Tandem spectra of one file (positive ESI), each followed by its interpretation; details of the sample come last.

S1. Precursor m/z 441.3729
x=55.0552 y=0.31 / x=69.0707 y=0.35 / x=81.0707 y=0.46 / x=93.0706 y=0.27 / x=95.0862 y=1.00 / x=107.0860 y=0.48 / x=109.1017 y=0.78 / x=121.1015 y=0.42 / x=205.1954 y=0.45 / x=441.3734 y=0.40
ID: Ion formula C30H49O2+; adduct and structure open. (p = 1.00). CE 27.5.
Peak formulas, by exact mass: 55.0552 C4H7+; 69.0707 C5H9+; 81.0707 C6H9+; 93.0706 C7H9+; 95.0862 C7H11+; 107.0860 C8H11+; 109.1017 C8H13+; 121.1015 C9H13+; 205.1954 C15H25+; 441.3734 precursor

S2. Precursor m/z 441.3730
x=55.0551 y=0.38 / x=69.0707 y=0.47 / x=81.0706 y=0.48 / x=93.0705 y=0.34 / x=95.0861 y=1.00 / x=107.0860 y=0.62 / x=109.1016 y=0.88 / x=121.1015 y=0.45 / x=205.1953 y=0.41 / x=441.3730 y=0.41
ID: Ion formula C30H49O2+; adduct and structure open. Class: Prenol lipids. (p = 1.00). CE 27.5.
Peak formulas, by exact mass: 55.0551 C4H7+; 69.0707 C5H9+; 81.0706 C6H9+; 93.0705 C7H9+; 95.0861 C7H11+; 107.0860 C8H11+; 109.1016 C8H13+; 121.1015 C9H13+; 205.1953 C15H25+; 441.3730 precursor

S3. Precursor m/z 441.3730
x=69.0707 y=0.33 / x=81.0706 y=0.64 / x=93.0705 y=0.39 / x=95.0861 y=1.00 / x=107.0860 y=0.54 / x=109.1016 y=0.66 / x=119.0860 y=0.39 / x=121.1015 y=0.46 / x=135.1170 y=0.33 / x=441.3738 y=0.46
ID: Ion formula C30H49O2+; adduct and structure open. Class: Prenol lipids. (p = 1.00). CE 27.5.
Structure candidates for C30H48O2 [M+H]+, most likely first: allobetulone, CC1(C)CCC23CCC4(C)C(CCC5C6(C)CCC(=O)C(C)(C)C6CCC54C)C2C1OC3, p=8%; Betulinaldehyde, C=C(C)C1CCC2(C=O)CCC3(C)C(CCC4C5(C)CCC(O)C(C)(C)C5CCC43C)C12, p=4%; CC1(C)CCC23CCC4(C)C(CCC5C6(C)C(=O)CCC(C)(C)C6CCC54C)C2C1OC3, p=4%; C=C(C=O)C1CCC2(C)CCC3(C)C(CCC4C5(C)CCC(O)C(C)(C)C5CCC43C)C12, p=3%; not listed, p=81%
Peak formulas, by exact mass: 69.0707 C5H9+; 81.0706 C6H9+; 93.0705 C7H9+; 95.0861 C7H11+; 107.0860 C8H11+; 109.1016 C8H13+; 119.0860 C9H11+; 121.1015 C9H13+; 135.1170 C10H15+; 441.3738 precursor

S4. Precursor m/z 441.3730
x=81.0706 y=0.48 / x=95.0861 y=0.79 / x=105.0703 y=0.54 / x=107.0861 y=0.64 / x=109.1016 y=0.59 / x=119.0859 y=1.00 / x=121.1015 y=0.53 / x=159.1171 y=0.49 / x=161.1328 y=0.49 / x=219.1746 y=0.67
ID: Likely formula C30H48O2 ([M+H]+, ion C30H49O2+). Class: Prenol lipids. (p = 0.82). CE 27.5.
Structure candidates for C30H48O2 [M+H]+, most likely first: allobetulone, CC1(C)CCC23CCC4(C)C(CCC5C6(C)CCC(=O)C(C)(C)C6CCC54C)C2C1OC3, p=8%; Canophyllal, CC1C(=O)CCC2C1(C)CCC1C2(C)CCC2(C)C3CC(C)(C)CCC3(C=O)CCC12C, p=6%; not listed, p=86%
Peak formulas, by exact mass: 81.0706 C6H9+; 95.0861 C7H11+; 105.0703 C8H9+; 107.0861 C8H11+; 109.1016 C8H13+; 119.0859 C9H11+; 121.1015 C9H13+; 159.1171 C12H15+; 161.1328 C12H17+; 219.1746 C15H23O+

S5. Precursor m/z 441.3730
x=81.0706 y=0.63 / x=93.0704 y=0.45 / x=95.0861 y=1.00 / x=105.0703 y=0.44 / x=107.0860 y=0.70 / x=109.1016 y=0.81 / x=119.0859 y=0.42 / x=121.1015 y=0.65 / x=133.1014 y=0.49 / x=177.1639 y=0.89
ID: Likely formula C30H48O2 ([M+H]+, ion C30H49O2+). (p = 0.83). CE 27.5.
Structure candidates for C30H48O2 [M+H]+, most likely first: allobetulone, CC1(C)CCC23CCC4(C)C(CCC5C6(C)CCC(=O)C(C)(C)C6CCC54C)C2C1OC3, p=8%; Canophyllal, CC1C(=O)CCC2C1(C)CCC1C2(C)CCC2(C)C3CC(C)(C)CCC3(C=O)CCC12C, p=6%; not listed, p=86%
Peak formulas, by exact mass: 81.0706 C6H9+; 93.0704 C7H9+; 95.0861 C7H11+; 105.0703 C8H9+; 107.0860 C8H11+; 109.1016 C8H13+; 119.0859 C9H11+; 121.1015 C9H13+; 133.1014 C10H13+; 177.1639 C13H21+

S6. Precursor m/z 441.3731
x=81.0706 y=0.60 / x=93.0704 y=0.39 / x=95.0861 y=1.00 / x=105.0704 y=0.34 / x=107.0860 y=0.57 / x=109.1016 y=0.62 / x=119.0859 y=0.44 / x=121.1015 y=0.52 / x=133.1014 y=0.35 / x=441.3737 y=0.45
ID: Ion formula C30H49O2+; adduct and structure open. (p = 1.00). CE 27.5.
Structure candidates for C30H48O2 [M+H]+, most likely first: allobetulone, CC1(C)CCC23CCC4(C)C(CCC5C6(C)CCC(=O)C(C)(C)C6CCC54C)C2C1OC3, p=8%; Betulinaldehyde, C=C(C)C1CCC2(C=O)CCC3(C)C(CCC4C5(C)CCC(O)C(C)(C)C5CCC43C)C12, p=4%; CC1(C)CCC23CCC4(C)C(CCC5C6(C)C(=O)CCC(C)(C)C6CCC54C)C2C1OC3, p=4%; C=C(C=O)C1CCC2(C)CCC3(C)C(CCC4C5(C)CCC(O)C(C)(C)C5CCC43C)C12, p=3%; not listed, p=81%
Peak formulas, by exact mass: 81.0706 C6H9+; 93.0704 C7H9+; 95.0861 C7H11+; 105.0704 C8H9+; 107.0860 C8H11+; 109.1016 C8H13+; 119.0859 C9H11+; 121.1015 C9H13+; 133.1014 C10H13+; 441.3737 precursor

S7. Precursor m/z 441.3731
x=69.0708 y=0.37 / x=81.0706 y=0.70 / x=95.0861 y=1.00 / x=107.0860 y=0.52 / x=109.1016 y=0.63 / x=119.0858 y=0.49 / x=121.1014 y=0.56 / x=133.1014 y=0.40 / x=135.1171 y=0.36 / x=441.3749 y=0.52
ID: Ion formula C30H49O2+; adduct and structure open. Class: Prenol lipids. (p = 1.00). CE 27.5.
Structure candidates for C30H48O2 [M+H]+, most likely first: allobetulone, CC1(C)CCC23CCC4(C)C(CCC5C6(C)CCC(=O)C(C)(C)C6CCC54C)C2C1OC3, p=8%; Betulinaldehyde, C=C(C)C1CCC2(C=O)CCC3(C)C(CCC4C5(C)CCC(O)C(C)(C)C5CCC43C)C12, p=4%; CC1(C)CCC23CCC4(C)C(CCC5C6(C)C(=O)CCC(C)(C)C6CCC54C)C2C1OC3, p=4%; C=C(C=O)C1CCC2(C)CCC3(C)C(CCC4C5(C)CCC(O)C(C)(C)C5CCC43C)C12, p=3%; not listed, p=81%
Peak formulas, by exact mass: 69.0708 C5H9+; 81.0706 C6H9+; 95.0861 C7H11+; 107.0860 C8H11+; 109.1016 C8H13+; 119.0858 C9H11+; 121.1014 C9H13+; 133.1014 C10H13+; 135.1171 C10H15+; 441.3749 precursor

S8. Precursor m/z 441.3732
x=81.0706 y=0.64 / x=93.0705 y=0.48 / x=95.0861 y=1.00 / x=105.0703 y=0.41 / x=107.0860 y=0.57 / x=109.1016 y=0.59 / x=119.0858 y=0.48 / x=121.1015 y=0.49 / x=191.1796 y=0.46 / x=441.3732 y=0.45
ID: Ion formula C30H49O2+; adduct and structure open. Class: Prenol lipids. (p = 1.00). CE 27.5.
Peak formulas, by exact mass: 81.0706 C6H9+; 93.0705 C7H9+; 95.0861 C7H11+; 105.0703 C8H9+; 107.0860 C8H11+; 109.1016 C8H13+; 119.0858 C9H11+; 121.1015 C9H13+; 191.1796 C14H23+; 441.3732 precursor

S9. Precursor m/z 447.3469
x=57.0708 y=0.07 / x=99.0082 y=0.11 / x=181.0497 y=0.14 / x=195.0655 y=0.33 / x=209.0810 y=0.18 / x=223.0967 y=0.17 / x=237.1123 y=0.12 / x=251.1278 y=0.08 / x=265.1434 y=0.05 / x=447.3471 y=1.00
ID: Ion formula C28H47O4+; adduct and structure open. (p = 0.93). CE 27.5.
Structure candidates for C28H46O4 [M+H]+, most likely first: CCCCCCCCCCCCCCCCCC1CC(=O)c2c(O)c(C)c(O)c(C)c2O1, p=7%; CCCCC=CCCCCCCCCCCCCCCCC1=C(O)C(=O)C(C)=C(O)C1=O, p=3%; CCCCC=CCCCCCCCCCCCCCCCCC1=C(O)C(=O)C=C(O)C1=O (in silico), p=3%; not listed, p=87%
Peak formulas, by exact mass: 57.0708 C4H9+; 99.0082 C4H3O3+; 181.0497 C9H9O4+; 195.0655 C10H11O4+; 209.0810 C11H13O4+; 223.0967 C12H15O4+; 237.1123 C13H17O4+; 251.1278 C14H19O4+ (loss of C14H28); 265.1434 C15H21O4+ (loss of C13H26); 447.3471 precursor

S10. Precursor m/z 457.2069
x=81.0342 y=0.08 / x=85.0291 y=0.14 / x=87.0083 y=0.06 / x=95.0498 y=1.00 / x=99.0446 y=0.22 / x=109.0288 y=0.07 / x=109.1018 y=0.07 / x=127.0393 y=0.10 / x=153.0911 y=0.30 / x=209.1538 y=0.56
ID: Ion formula C22H33O10+; adduct and structure open. (p = 0.98). CE 27.5.
Peak formulas, by exact mass: 81.0342 C5H5O+; 85.0291 C4H5O2+; 87.0083 C3H3O3+; 95.0498 C6H7O+; 99.0446 C5H7O2+; 109.0288 C6H5O2+; 109.1018 C8H13+; 127.0393 C6H7O3+; 153.0911 C9H13O2+; 209.1538 C13H21O2+

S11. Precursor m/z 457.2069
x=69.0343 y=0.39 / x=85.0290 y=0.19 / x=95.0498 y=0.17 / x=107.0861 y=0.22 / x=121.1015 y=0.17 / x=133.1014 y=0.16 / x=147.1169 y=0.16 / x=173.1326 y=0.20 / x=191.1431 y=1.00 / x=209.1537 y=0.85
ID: Ion formula C22H33O10+; adduct and structure open. (p = 0.99). CE 27.5.
Peak formulas, by exact mass: 69.0343 C4H5O+; 85.0290 C4H5O2+; 95.0498 C6H7O+; 107.0861 C8H11+; 121.1015 C9H13+; 133.1014 C10H13+; 147.1169 C11H15+; 173.1326 C13H17+; 191.1431 C13H19O+; 209.1537 C13H21O2+

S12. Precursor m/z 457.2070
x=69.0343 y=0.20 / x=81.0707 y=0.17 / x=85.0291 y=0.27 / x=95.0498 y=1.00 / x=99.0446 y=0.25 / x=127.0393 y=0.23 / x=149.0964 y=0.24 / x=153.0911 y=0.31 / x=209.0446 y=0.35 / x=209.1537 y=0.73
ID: Ion formula C22H33O10+; adduct and structure open. (p = 0.98). CE 27.5.
Peak formulas, by exact mass: 69.0343 C4H5O+; 81.0707 C6H9+; 85.0291 C4H5O2+; 95.0498 C6H7O+; 99.0446 C5H7O2+; 127.0393 C6H7O3+; 149.0964 C10H13O+; 153.0911 C9H13O2+; 209.0446 C10H9O5+; 209.1537 C13H21O2+

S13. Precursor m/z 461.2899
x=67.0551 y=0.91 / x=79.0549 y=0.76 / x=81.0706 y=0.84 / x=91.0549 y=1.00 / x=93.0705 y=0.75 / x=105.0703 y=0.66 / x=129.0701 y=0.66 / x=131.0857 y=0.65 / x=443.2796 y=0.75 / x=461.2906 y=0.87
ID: Ion formula C27H41O6+; adduct and structure open. (p = 0.97). CE 27.5.
Peak formulas, by exact mass: 67.0551 C5H7+; 79.0549 C6H7+; 81.0706 C6H9+; 91.0549 C7H7+; 93.0705 C7H9+; 105.0703 C8H9+; 129.0701 C10H9+; 131.0857 C10H11+; 443.2796 C27H39O5+ (loss of H2O); 461.2906 precursor

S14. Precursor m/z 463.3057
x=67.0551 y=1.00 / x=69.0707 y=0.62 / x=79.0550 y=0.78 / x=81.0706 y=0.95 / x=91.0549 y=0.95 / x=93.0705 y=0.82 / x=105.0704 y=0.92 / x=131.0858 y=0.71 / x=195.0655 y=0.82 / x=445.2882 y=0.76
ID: Ion formula C27H43O6+; adduct and structure open. (p = 0.93). CE 27.5.
Peak formulas, by exact mass: 67.0551 C5H7+; 69.0707 C5H9+; 79.0550 C6H7+; 81.0706 C6H9+; 91.0549 C7H7+; 93.0705 C7H9+; 105.0704 C8H9+; 131.0858 C10H11+; 195.0655 C10H11O4+

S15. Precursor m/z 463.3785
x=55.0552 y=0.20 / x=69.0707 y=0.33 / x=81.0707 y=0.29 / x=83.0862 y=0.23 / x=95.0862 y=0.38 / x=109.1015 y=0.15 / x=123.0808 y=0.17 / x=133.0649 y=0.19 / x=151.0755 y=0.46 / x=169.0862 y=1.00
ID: Ion formula C29H51O4+; adduct and structure open. (p = 1.00). CE 27.5.
Peak formulas, by exact mass: 55.0552 C4H7+; 69.0707 C5H9+; 81.0707 C6H9+; 83.0862 C6H11+; 95.0862 C7H11+; 109.1015 C8H13+; 123.0808 C8H11O+; 133.0649 C9H9O+; 151.0755 C9H11O2+; 169.0862 C9H13O3+

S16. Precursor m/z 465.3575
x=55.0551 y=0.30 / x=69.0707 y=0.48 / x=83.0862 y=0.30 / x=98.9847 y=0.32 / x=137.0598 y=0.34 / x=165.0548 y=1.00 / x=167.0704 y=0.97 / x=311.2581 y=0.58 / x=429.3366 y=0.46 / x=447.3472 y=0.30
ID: Ion formula C28H49O5+; adduct and structure open. (p = 0.95). CE 27.5.
Peak formulas, by exact mass: 55.0551 C4H7+; 69.0707 C5H9+; 83.0862 C6H11+; 137.0598 C8H9O2+; 165.0548 C9H9O3+; 167.0704 C9H11O3+; 311.2581 C19H35O3+ (loss of C9H14O2); 429.3366 C28H45O3+ (loss of 2 H2O); 447.3472 C28H47O4+ (loss of H2O)

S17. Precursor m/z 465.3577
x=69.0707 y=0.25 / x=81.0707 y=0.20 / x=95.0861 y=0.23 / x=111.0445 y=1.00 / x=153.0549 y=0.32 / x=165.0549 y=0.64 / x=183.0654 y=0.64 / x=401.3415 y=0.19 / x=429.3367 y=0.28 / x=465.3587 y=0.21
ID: Ion formula C28H49O5+; adduct and structure open. (p = 0.99). CE 27.5.
Peak formulas, by exact mass: 69.0707 C5H9+; 81.0707 C6H9+; 95.0861 C7H11+; 111.0445 C6H7O2+; 153.0549 C8H9O3+; 165.0549 C9H9O3+; 183.0654 C9H11O4+; 401.3415 C27H45O2+ (loss of CH2O2 + H2O); 429.3367 C28H45O3+ (loss of 2 H2O); 465.3587 precursor

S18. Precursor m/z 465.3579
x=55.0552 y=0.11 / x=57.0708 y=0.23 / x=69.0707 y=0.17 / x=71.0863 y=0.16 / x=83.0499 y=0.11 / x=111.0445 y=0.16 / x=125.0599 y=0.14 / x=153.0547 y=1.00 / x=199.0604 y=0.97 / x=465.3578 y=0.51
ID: Ion formula C28H49O5+; adduct and structure open. (p = 0.93). CE 27.5.
Peak formulas, by exact mass: 55.0552 C4H7+; 57.0708 C4H9+; 69.0707 C5H9+; 71.0863 C5H11+; 83.0499 C5H7O+; 111.0445 C6H7O2+; 125.0599 C7H9O2+; 153.0547 C8H9O3+; 199.0604 C9H11O5+; 465.3578 precursor

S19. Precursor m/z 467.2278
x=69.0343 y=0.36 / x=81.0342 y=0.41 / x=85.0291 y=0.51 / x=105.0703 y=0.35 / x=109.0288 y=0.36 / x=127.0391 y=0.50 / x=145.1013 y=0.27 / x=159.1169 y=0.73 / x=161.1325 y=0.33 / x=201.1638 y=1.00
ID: Ion formula C24H35O9+; adduct and structure open. Class: Prenol lipids. (p = 0.99). CE 27.5.
Peak formulas, by exact mass: 69.0343 C4H5O+; 81.0342 C5H5O+; 85.0291 C4H5O2+; 105.0703 C8H9+; 109.0288 C6H5O2+; 127.0391 C6H7O3+; 145.1013 C11H13+; 159.1169 C12H15+; 161.1325 C12H17+; 201.1638 C15H21+

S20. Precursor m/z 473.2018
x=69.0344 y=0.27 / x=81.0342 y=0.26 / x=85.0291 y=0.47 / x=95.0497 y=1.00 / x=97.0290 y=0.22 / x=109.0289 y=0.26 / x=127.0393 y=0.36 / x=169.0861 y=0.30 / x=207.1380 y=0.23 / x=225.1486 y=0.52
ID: Likely formula C22H32O11 ([M+H]+, ion C22H33O11+). (p = 0.93). CE 27.5.
Peak formulas, by exact mass: 69.0344 C4H5O+; 81.0342 C5H5O+; 85.0291 C4H5O2+; 95.0497 C6H7O+; 97.0290 C5H5O2+; 109.0289 C6H5O2+; 127.0393 C6H7O3+; 169.0861 C9H13O3+; 207.1380 C13H19O2+; 225.1486 C13H21O3+

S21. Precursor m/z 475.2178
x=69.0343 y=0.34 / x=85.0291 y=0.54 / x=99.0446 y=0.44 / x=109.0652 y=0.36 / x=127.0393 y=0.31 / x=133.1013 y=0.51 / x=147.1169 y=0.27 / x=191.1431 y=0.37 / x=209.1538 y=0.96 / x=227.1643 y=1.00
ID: Likely formula C22H34O11 ([M+H]+, ion C22H35O11+). (p = 0.87). CE 27.5.
Peak formulas, by exact mass: 69.0343 C4H5O+; 85.0291 C4H5O2+; 99.0446 C5H7O2+; 109.0652 C7H9O+; 127.0393 C6H7O3+; 133.1013 C10H13+; 147.1169 C11H15+; 191.1431 C13H19O+; 209.1538 C13H21O2+; 227.1643 C13H23O3+

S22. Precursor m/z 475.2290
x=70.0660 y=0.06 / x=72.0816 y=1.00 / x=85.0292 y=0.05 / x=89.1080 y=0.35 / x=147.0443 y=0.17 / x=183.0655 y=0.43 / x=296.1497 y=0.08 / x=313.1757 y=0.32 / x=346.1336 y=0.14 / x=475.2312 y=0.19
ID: No annotation. CE 27.5.

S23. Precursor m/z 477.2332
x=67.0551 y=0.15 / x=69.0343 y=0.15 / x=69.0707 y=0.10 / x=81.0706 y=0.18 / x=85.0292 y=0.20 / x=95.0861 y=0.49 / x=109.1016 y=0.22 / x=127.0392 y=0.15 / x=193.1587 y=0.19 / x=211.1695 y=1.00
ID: Likely formula C22H36O11 ([M+H]+, ion C22H37O11+). (p = 0.91). CE 27.5.
Peak formulas, by exact mass: 67.0551 C5H7+; 69.0343 C4H5O+; 69.0707 C5H9+; 81.0706 C6H9+; 85.0292 C4H5O2+; 95.0861 C7H11+; 109.1016 C8H13+; 127.0392 C6H7O3+; 193.1587 C13H21O+; 211.1695 C13H23O2+

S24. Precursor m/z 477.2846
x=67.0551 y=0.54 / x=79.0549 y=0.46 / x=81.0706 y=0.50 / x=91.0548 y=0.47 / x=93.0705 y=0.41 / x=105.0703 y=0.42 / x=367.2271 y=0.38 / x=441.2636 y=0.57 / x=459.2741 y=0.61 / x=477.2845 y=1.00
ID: Ion formula C27H41O7+; adduct and structure open. (p = 0.96). CE 27.5.
Peak formulas, by exact mass: 67.0551 C5H7+; 79.0549 C6H7+; 81.0706 C6H9+; 91.0548 C7H7+; 93.0705 C7H9+; 105.0703 C8H9+; 367.2271 C24H31O3+ (loss of C3H10O4); 441.2636 C27H37O5+ (loss of 2 H2O); 459.2741 C27H39O6+ (loss of H2O); 477.2845 precursor

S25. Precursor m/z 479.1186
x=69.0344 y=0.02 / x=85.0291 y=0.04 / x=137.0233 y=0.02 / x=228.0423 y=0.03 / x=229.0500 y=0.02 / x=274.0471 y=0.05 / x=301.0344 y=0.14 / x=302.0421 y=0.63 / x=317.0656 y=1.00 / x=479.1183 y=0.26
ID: Ion formula C22H23O12+; adduct and structure open. (p = 1.00). CE 27.5.
Peak formulas, by exact mass: 85.0291 C4H5O2+; 301.0344 C15H9O7+ (loss of C7H14O5); 302.0421 C15H10O7+•; 317.0656 C16H13O7+ (loss of C6H10O5); 479.1183 precursor

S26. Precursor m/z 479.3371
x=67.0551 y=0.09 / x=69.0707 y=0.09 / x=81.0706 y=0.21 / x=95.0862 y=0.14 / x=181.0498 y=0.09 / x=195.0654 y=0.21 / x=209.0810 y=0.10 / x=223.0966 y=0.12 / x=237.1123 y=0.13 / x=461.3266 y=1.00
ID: Ion formula C28H47O6+; adduct and structure open. (p = 0.97). CE 27.5.
Peak formulas, by exact mass: 67.0551 C5H7+; 69.0707 C5H9+; 81.0706 C6H9+; 95.0862 C7H11+; 181.0498 C9H9O4+; 195.0654 C10H11O4+; 209.0810 C11H13O4+; 223.0966 C12H15O4+; 237.1123 C13H17O4+; 461.3266 C28H45O5+ (loss of H2O)

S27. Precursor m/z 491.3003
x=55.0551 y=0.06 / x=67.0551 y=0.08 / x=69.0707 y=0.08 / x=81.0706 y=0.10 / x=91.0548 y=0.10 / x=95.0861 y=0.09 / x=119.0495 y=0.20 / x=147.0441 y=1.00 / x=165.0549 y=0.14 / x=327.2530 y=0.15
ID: Ion formula C28H43O7+; adduct and structure open. (p = 0.98). CE 27.5.
Peak formulas, by exact mass: 55.0551 C4H7+; 67.0551 C5H7+; 69.0707 C5H9+; 81.0706 C6H9+; 91.0548 C7H7+; 95.0861 C7H11+; 119.0495 C8H7O+; 147.0441 C9H7O2+; 165.0549 C9H9O3+; 327.2530 C19H35O4+ (loss of C9H8O3)

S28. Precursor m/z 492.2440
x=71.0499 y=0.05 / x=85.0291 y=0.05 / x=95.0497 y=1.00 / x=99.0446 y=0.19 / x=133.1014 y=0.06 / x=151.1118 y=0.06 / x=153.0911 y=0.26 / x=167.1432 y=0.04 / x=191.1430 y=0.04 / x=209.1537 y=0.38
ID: Likely formula C22H34O11 ([M+NH4]+, ion C22H38NO11+). (p = 0.97). CE 27.5.
Peak formulas, by exact mass: 71.0499 C4H7O+; 85.0291 C4H5O2+; 95.0497 C6H7O+; 99.0446 C5H7O2+; 133.1014 C10H13+; 151.1118 C10H15O+; 153.0911 C9H13O2+; 167.1432 C11H19O+; 209.1537 C13H21O2+

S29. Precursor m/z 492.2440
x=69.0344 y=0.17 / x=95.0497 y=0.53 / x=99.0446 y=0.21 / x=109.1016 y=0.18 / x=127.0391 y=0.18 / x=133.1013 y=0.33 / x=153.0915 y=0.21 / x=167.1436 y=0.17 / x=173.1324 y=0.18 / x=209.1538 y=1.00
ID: Likely formula C22H34O11 ([M+NH4]+, ion C22H38NO11+). (p = 0.98). CE 27.5.
Peak formulas, by exact mass: 69.0344 C4H5O+; 95.0497 C6H7O+; 99.0446 C5H7O2+; 109.1016 C8H13+; 127.0391 C6H7O3+; 133.1013 C10H13+; 153.0915 C9H13O2+; 167.1436 C11H19O+; 173.1324 C13H17+; 209.1538 C13H21O2+

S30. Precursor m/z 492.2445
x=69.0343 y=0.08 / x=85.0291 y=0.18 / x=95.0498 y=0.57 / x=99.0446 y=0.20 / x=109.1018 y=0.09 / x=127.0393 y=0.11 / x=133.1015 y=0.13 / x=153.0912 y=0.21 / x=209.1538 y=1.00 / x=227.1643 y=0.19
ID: Likely formula C22H34O11 ([M+NH4]+, ion C22H38NO11+). (p = 0.99). CE 27.5.
Peak formulas, by exact mass: 69.0343 C4H5O+; 85.0291 C4H5O2+; 95.0498 C6H7O+; 99.0446 C5H7O2+; 109.1018 C8H13+; 127.0393 C6H7O3+; 133.1015 C10H13+; 153.0912 C9H13O2+; 209.1538 C13H21O2+; 227.1643 C13H23O3+

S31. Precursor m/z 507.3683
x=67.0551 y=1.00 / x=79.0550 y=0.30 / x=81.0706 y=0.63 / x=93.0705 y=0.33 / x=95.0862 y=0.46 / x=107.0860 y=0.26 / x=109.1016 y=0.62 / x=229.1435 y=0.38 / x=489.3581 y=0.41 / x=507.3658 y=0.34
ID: Ion formula C30H51O6+; adduct and structure open. (p = 0.99). CE 27.5.
Peak formulas, by exact mass: 67.0551 C5H7+; 79.0550 C6H7+; 81.0706 C6H9+; 93.0705 C7H9+; 95.0862 C7H11+; 107.0860 C8H11+; 109.1016 C8H13+; 229.1435 C12H21O4+; 489.3581 C30H49O5+ (loss of H2O); 507.3658 precursor

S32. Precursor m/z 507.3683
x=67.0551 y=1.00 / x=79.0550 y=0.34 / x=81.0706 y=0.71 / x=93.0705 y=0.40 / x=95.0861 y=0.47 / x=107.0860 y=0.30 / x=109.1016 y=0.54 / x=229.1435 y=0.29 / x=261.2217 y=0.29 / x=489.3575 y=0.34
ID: Ion formula C30H51O6+; adduct and structure open. (p = 0.99). CE 27.5.
Peak formulas, by exact mass: 67.0551 C5H7+; 79.0550 C6H7+; 81.0706 C6H9+; 93.0705 C7H9+; 95.0861 C7H11+; 107.0860 C8H11+; 109.1016 C8H13+; 229.1435 C12H21O4+; 261.2217 C18H29O+; 489.3575 C30H49O5+ (loss of H2O)

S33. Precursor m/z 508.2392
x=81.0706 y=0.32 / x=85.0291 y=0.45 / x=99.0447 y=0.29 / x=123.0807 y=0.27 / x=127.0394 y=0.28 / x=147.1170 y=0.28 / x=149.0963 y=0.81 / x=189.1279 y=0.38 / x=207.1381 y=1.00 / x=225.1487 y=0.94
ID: Ion formula C22H38NO12+; adduct and structure open. (p = 0.99). CE 27.5.
Peak formulas, by exact mass: 81.0706 C6H9+; 85.0291 C4H5O2+; 99.0447 C5H7O2+; 123.0807 C8H11O+; 127.0394 C6H7O3+; 147.1170 C11H15+; 149.0963 C10H13O+; 189.1279 C13H17O+; 207.1381 C13H19O2+; 225.1487 C13H21O3+

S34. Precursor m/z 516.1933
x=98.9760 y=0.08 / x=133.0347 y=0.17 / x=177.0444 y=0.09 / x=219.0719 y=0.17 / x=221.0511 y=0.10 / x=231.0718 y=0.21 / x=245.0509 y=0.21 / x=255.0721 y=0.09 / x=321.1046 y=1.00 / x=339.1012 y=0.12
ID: Unassigned. CE 27.5.

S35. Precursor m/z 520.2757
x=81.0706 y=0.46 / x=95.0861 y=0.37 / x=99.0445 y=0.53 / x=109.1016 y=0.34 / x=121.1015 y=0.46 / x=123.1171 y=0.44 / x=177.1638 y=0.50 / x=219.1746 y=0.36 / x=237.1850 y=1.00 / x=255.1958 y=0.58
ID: Likely formula C24H38O11 ([M+NH4]+, ion C24H42NO11+). (p = 0.96). CE 27.5.
Peak formulas, by exact mass: 81.0706 C6H9+; 95.0861 C7H11+; 99.0445 C5H7O2+; 109.1016 C8H13+; 121.1015 C9H13+; 123.1171 C9H15+; 177.1638 C13H21+; 219.1746 C15H23O+; 237.1850 C15H25O2+; 255.1958 C15H27O3+

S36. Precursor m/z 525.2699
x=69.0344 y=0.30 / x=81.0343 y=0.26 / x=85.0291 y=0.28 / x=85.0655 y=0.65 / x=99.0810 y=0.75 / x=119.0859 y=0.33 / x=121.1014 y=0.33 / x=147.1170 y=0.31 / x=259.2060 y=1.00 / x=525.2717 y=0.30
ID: Ion formula C27H41O10+; adduct and structure open. (p = 0.96). CE 27.5.
Peak formulas, by exact mass: 69.0344 C4H5O+; 81.0343 C5H5O+; 85.0291 C4H5O2+; 85.0655 C5H9O+; 99.0810 C6H11O+; 119.0859 C9H11+; 121.1014 C9H13+; 147.1170 C11H15+; 259.2060 C18H27O+; 525.2717 precursor

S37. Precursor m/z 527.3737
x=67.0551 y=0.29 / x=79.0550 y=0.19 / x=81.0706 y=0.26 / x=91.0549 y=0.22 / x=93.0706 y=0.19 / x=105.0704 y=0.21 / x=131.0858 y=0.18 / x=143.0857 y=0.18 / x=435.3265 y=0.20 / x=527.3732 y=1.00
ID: Ion formula C33H51O5+; adduct and structure open. (p = 0.97). CE 27.5.
Peak formulas, by exact mass: 67.0551 C5H7+; 79.0550 C6H7+; 81.0706 C6H9+; 91.0549 C7H7+; 93.0706 C7H9+; 105.0704 C8H9+; 131.0858 C10H11+; 143.0857 C11H11+; 435.3265 C30H43O2+ (loss of C3H8O3); 527.3732 precursor

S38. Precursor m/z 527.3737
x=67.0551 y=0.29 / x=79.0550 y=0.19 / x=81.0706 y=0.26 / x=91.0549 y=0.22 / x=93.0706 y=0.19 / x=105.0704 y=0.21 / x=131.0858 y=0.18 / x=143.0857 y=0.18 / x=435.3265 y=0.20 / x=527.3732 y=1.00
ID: Ion formula C33H51O5+; adduct and structure open. (p = 0.97). CE 27.5.
Peak formulas, by exact mass: 67.0551 C5H7+; 79.0550 C6H7+; 81.0706 C6H9+; 91.0549 C7H7+; 93.0706 C7H9+; 105.0704 C8H9+; 131.0858 C10H11+; 143.0857 C11H11+; 435.3265 C30H43O2+ (loss of C3H8O3); 527.3732 precursor

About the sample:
Species named by the depositors: Pterocarpus macrocarpus
Acquired on: Q Exactive
Dataset: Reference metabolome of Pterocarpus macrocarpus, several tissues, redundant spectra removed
